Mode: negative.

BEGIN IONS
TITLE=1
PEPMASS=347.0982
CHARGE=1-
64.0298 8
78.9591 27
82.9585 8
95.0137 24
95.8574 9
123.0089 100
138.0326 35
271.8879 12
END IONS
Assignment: The ion is C14H19O10-. Class: Organooxygen compounds. Confidence 1.00. tR 134 s. CE 60.
Annotated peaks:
- 138.0326 = C7H6O3-•
- 95.0137 = C5H3O2-

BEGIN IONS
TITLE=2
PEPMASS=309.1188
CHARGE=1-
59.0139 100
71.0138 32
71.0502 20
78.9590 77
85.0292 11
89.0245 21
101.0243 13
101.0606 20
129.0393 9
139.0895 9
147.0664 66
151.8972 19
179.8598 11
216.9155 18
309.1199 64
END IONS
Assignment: Likely formula C12H22O9 ([M-H]-, ion C12H21O9-). Confidence 0.97. tR 156 s. CE 60.
Ranked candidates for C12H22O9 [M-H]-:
- OCC1OC(CC2OC(CO)C(O)C(O)C2O)C(O)C1O: 16%
- CC1OC(C)(OC2OC(CO)C(O)C(O)C2O)C(O)C1O: 7%
- none of these: 77%
Annotated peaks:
- 309.1199 = precursor
- 147.0664 = C6H11O4- loss of C6H10O5
- 101.0606 = C5H9O2-
- 101.0243 = C4H5O3-
- 89.0245 = C3H5O3-
- 85.0292 = C4H5O2-
- 71.0502 = C4H7O-
- 71.0138 = C3H3O2-
- 59.0139 = C2H3O2-

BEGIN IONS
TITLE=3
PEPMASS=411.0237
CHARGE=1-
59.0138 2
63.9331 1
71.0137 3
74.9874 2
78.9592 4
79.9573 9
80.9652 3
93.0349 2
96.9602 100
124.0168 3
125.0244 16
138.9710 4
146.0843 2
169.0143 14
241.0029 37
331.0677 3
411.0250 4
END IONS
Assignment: Likely formula C13H16O13S ([M-H]-, ion C13H15O13S-). Confidence 0.99. tR 165 s. CE 60.
Ranked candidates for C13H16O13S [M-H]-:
- O=C(O)c1cc(O)c(OC2OC(COS(=O)(=O)O)C(O)C(O)C2O)c(O)c1: 10%
- O=C(OC1OC(COS(=O)(=O)O)C(O)C(O)C1O)c1cc(O)c(O)c(O)c1 (in silico): 9%
- O=C(O)c1cc(O)c(O)c(OC2OC(COS(=O)(=O)O)C(O)C(O)C2O)c1 (in silico): 4%
- none of these: 77%
Annotated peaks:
- 411.0250 = precursor
- 241.0029 = C6H9O8S- loss of C7H6O5
- 169.0143 = C7H5O5-
- 138.9710 = C2H3O5S-
- 125.0244 = C6H5O3-
- 96.9602 = HO4S-

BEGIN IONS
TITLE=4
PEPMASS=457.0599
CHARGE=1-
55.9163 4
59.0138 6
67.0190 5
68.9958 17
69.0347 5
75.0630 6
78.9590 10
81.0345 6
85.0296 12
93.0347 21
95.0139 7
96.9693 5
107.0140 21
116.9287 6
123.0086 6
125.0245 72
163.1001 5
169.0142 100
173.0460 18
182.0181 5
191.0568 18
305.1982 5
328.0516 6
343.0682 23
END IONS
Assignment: The ion is C16H16F3O12-. Class: Organooxygen compounds. This ion alone may not settle the call. Confidence 0.97. tR 170 s. CE 60.
Annotated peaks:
- 191.0568 = C7H11O6-
- 169.0142 = C7H5O5-
- 125.0245 = C6H5O3-
- 95.0139 = C5H3O2-
- 93.0347 = C6H5O-
- 85.0296 = C4H5O2-
- 81.0345 = C5H5O-
- 69.0347 = C4H5O-
- 68.9958 = CF3-
- 67.0190 = C4H3O-
- 59.0138 = C2H3O2-

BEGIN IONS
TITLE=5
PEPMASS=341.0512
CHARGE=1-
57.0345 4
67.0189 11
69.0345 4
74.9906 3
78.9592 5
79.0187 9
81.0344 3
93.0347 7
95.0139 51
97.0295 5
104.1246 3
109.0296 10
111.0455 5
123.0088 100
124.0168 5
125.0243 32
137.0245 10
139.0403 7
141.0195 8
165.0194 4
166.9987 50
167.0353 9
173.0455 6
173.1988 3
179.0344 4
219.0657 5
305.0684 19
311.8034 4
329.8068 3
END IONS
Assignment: Likely formula C14H14O10 ([M-H]-, ion C14H13O10-). Confidence 0.78. tR 172 s. CE 60.
Annotated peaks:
- 219.0657 = C12H11O4- loss of C2H2O6
- 179.0344 = C9H7O4- loss of C5H6O6
- 173.0455 = C7H9O5- loss of C7H4O5
- 167.0353 = C8H7O4- loss of C6H6O6
- 141.0195 = C6H5O4-
- 139.0403 = C7H7O3-
- 137.0245 = C7H5O3-
- 125.0243 = C6H5O3-
- 111.0455 = C6H7O2-
- 109.0296 = C6H5O2-
- 97.0295 = C5H5O2-
- 95.0139 = C5H3O2-
- 93.0347 = C6H5O-
- 79.0187 = C5H3O-
- 67.0189 = C4H3O-

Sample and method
Organism or sample type: Quercus ilex
Instrument: Thermo Q Exactive Orbitrap
Sample: method: negative mode; treatment: control (watered, not inoculated); material: leaf; time: day 12; chromatography: Reversed phase; ACQUITY UPLC BEH C18 (100 x 2.1mm,1.7um)
Study: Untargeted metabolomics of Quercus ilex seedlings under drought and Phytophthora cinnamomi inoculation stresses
